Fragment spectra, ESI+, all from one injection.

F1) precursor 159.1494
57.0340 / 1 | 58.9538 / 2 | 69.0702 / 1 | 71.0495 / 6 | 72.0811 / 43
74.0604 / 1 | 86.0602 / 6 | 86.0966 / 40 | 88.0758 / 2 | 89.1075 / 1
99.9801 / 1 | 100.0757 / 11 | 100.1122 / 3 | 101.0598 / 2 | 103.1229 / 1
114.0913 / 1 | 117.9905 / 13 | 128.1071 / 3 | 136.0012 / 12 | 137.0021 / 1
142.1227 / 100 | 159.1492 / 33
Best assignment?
Likely formula C8H18N2O ([M+H]+, ion C8H19N2O+). Likely class: Carboximidic acids and derivatives. Estimated probability 0.97. Retention 24 s.
Candidates for C8H18N2O [M+H]+, with the chance of each: CCC=C(O)NCCCCN (in silico) 0.12; other 0.88

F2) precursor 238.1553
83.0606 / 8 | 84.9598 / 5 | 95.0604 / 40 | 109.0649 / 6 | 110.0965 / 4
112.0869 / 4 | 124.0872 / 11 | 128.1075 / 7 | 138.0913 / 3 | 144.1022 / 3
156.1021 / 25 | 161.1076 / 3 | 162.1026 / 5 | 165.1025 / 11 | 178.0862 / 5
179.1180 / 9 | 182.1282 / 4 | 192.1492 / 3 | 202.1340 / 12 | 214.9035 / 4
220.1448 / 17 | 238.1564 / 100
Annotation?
Tentative composition C12H20N3O2+. Estimated probability 0.56. Retention 27 s.

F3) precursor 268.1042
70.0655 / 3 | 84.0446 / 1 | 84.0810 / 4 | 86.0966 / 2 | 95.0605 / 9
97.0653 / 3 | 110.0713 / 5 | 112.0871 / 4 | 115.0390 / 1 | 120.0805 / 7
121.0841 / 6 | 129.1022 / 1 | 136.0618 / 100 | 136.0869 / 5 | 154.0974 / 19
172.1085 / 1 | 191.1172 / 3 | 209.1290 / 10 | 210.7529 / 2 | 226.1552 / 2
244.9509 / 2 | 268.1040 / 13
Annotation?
Tentative composition C10H14N5O4+. Estimated probability 0.65. Retention 29 s.
Candidates for C10H13N5O4 [M+H]+, with the chance of each: 2-(hydroxymethyl)-5-(2-imino-1H-purin-9-yl)oxolane-3,4-diol, N=c1nc2c(c[nH]1)ncn2C1OC(CO)C(O)C1O 0.08; Adenosine, Nc1ncnc2c1ncn2C1OC(CO)C(O)C1O 0.05; other 0.87

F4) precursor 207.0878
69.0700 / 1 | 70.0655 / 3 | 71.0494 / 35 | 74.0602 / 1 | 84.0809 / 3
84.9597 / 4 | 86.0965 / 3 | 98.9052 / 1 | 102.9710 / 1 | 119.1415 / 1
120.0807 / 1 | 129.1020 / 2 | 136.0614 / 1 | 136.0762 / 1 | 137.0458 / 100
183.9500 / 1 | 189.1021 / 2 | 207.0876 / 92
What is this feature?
The ion is C9H11N4O2+. Likely class: Imidazopyrimidines. Estimated probability 1.00. Retention 32 s.

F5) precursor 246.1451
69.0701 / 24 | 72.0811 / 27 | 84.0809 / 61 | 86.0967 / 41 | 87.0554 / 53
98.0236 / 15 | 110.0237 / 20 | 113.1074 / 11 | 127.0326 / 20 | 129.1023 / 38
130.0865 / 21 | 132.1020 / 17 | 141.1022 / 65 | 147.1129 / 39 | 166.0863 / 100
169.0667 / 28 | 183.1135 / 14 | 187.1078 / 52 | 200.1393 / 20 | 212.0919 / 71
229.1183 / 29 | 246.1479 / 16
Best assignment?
Likely formula C10H19N3O4 ([M+H]+, ion C10H20N3O4+). Likely class: Carboxylic acids and derivatives. Estimated probability 0.95. Retention 34 s.
Candidates for C10H19N3O4 [M+H]+, with the chance of each: Asparaginyl-Isoleucine, CCC(C)C(NC(=O)C(N)CC(N)=O)C(=O)O 0.18; Asn-Leu, CC(C)CC(NC(=O)C(N)CC(N)=O)C(=O)O 0.04; other 0.78

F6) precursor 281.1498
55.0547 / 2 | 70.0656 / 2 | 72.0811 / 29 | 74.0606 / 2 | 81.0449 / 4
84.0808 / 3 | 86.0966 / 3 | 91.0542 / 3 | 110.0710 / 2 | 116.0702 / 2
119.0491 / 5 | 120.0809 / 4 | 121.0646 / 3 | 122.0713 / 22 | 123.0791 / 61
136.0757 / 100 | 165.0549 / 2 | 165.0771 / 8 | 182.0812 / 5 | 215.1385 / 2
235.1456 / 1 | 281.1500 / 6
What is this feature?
Likely formula C14H20N2O4 ([M+H]+, ion C14H21N2O4+). Likely class: Carboxylic acids and derivatives. Estimated probability 0.94. Retention 35 s.
Candidates for C14H20N2O4 [M+H]+, with the chance of each: 2-(5-aminopentanoylamino)-3-(4-hydroxyphenyl)propanoic acid, NCCCCC(=O)NC(Cc1ccc(O)cc1)C(=O)O 0.07; Val-Tyr, CC(C)C(N)C(=O)NC(Cc1ccc(O)cc1)C(=O)O 0.06; other 0.87

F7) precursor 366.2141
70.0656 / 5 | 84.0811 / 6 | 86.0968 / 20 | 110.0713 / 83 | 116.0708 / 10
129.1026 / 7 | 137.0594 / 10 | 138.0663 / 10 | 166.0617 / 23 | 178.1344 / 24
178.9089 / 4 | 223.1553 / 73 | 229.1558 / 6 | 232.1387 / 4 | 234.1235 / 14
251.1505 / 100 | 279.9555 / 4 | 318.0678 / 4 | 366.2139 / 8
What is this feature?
Likely formula C17H27N5O4 ([M+H]+, ion C17H28N5O4+). Likely class: Carboxylic acids and derivatives. Estimated probability 0.97. Retention 36 s.
Candidates for C17H27N5O4 [M+H]+, with the chance of each: CC(C)CC(NC(=O)C(N)Cc1cnc[nH]1)C(=O)N1CCCC1C(=O)O 0.44; CCC(C)C(NC(=O)C(N)Cc1cnc[nH]1)C(=O)N1CCCC1C(=O)O 0.16; other 0.40

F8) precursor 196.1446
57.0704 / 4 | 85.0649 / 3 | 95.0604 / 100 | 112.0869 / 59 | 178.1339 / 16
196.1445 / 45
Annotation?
The ion is C10H18N3O+. Likely class: Fatty Acyls. Estimated probability 1.00. Retention 37 s.

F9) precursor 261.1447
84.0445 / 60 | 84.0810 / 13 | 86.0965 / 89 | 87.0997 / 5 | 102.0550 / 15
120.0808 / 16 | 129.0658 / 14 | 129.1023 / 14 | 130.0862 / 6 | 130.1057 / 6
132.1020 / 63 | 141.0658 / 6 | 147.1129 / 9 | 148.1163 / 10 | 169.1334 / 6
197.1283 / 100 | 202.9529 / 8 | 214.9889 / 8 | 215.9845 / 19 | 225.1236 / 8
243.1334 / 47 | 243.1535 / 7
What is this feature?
Likely formula C11H20N2O5 ([M+H]+, ion C11H21N2O5+). Likely class: Carboxylic acids and derivatives. Estimated probability 0.96. Retention 38 s.
Candidates for C11H20N2O5 [M+H]+, with the chance of each: glutamylisoleucine, CCC(C)C(NC(=O)C(N)CCC(=O)O)C(=O)O 0.43; Glu-Leu, CC(C)CC(NC(=O)C(N)CCC(=O)O)C(=O)O 0.03; gamma-Glu-Ile, CCC(C)C(NC(=O)CCC(N)C(=O)O)C(=O)O 0.03; other 0.51

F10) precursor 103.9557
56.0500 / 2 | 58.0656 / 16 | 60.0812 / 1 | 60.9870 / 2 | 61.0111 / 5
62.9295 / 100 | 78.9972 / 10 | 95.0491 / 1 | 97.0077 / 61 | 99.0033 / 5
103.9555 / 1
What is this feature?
Unassigned. Retention 38 s.

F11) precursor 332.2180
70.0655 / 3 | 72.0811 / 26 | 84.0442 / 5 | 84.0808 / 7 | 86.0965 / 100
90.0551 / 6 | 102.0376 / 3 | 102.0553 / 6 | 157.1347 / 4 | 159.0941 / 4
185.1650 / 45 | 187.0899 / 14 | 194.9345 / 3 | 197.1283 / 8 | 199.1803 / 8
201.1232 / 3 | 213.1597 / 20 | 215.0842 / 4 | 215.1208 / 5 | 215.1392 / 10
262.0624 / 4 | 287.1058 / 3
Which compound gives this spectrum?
Likely formula C15H29N3O5 ([M+H]+, ion C15H30N3O5+). Estimated probability 0.96. Retention 39 s.
Candidates for C15H29N3O5 [M+H]+, with the chance of each: Leu-Val-Thr, CC(C)CC(N)C(=O)NC(C(=O)NC(C(=O)O)C(C)O)C(C)C 0.09; Val-Leu-Thr, CC(C)CC(NC(=O)C(N)C(C)C)C(=O)NC(C(=O)O)C(C)O 0.05; Ile-Val-Thr, CCC(C)C(N)C(=O)NC(C(=O)NC(C(=O)O)C(C)O)C(C)C 0.04; other 0.82

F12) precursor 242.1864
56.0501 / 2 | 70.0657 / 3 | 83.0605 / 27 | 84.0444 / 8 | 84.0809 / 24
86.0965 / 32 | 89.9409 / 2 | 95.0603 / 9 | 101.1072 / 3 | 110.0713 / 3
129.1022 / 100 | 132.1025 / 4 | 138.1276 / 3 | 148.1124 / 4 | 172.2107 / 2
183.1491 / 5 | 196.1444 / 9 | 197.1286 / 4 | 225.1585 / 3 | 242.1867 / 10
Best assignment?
The ion is C12H24N3O2+. Likely class: Carboxylic acids and derivatives. Estimated probability 0.98. Retention 41 s.

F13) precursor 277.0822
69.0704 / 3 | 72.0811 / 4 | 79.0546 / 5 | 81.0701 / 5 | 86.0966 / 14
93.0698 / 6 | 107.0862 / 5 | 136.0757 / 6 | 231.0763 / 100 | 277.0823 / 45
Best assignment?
Tentative composition C13H13N2O5+. Estimated probability 0.51. Retention 42 s.

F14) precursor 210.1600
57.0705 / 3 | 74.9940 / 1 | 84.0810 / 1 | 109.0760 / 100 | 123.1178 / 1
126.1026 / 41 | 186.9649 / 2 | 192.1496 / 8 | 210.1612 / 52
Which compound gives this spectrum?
Likely formula C11H19N3O ([M+H]+, ion C11H20N3O+). Likely class: Fatty Acyls. Estimated probability 0.99. Retention 42 s.

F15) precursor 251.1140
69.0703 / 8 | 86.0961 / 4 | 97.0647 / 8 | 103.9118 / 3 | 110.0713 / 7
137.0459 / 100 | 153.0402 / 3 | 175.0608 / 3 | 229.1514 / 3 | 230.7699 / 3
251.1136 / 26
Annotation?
Tentative composition C11H15N4O3+. Estimated probability 0.75. Retention 45 s.

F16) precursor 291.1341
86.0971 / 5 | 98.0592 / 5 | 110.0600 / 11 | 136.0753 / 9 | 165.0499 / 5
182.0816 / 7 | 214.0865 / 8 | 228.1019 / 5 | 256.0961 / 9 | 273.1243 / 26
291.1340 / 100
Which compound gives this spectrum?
Likely formula C15H18N2O4 ([M+H]+, ion C15H19N2O4+). Estimated probability 0.79. Retention 45 s.

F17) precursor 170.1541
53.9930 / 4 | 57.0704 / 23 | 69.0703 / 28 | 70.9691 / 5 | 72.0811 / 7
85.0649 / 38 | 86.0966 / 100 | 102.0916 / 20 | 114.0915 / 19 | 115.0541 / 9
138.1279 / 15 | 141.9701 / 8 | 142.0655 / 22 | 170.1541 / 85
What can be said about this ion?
The ion is C10H20NO+. Estimated probability 1.00. Retention 53 s.

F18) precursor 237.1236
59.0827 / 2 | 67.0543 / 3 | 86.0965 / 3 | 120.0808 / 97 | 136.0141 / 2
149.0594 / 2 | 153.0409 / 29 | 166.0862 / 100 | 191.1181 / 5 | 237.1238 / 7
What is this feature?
Likely formula C12H16N2O3 ([M+H]+, ion C12H17N2O3+). Likely class: Carboxylic acids and derivatives. Estimated probability 0.99. Retention 57 s.
Candidates for C12H16N2O3 [M+H]+, with the chance of each: Ala-phe, CC(N)C(=O)NC(Cc1ccccc1)C(=O)O 0.30; other 0.70

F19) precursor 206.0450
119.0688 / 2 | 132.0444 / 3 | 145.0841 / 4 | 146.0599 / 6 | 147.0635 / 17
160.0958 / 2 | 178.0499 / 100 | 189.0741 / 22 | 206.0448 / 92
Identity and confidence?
Likely formula C10H7NO4 ([M+H]+, ion C10H8NO4+). Likely class: Quinolines and derivatives. Estimated probability 0.99. Retention 57 s.
Candidates for C10H7NO4 [M+H]+, with the chance of each: xanthurenic acid, O=C(O)c1cc(O)c2cccc(O)c2n1 0.38; 6-hydroxykynurenic acid, O=C(O)c1cc(=O)c2cc(O)ccc2[nH]1 0.06; (8-hydroxy-4-oxo-1H-quinolin-2-yl) formate, O=COc1cc(=O)c2cccc(O)c2[nH]1 0.03; other 0.53

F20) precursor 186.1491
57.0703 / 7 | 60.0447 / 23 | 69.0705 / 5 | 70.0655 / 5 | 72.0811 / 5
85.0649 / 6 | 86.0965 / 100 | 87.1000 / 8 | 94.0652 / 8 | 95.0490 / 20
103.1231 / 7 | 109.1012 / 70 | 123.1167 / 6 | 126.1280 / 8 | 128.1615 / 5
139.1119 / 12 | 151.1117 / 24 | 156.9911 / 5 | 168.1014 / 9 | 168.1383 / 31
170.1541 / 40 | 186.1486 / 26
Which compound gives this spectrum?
The ion is C10H20NO2+. Estimated probability 0.99. Retention 60 s.

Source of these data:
Source given for the study: environmental samples
MS platform: Q Exactive
Method: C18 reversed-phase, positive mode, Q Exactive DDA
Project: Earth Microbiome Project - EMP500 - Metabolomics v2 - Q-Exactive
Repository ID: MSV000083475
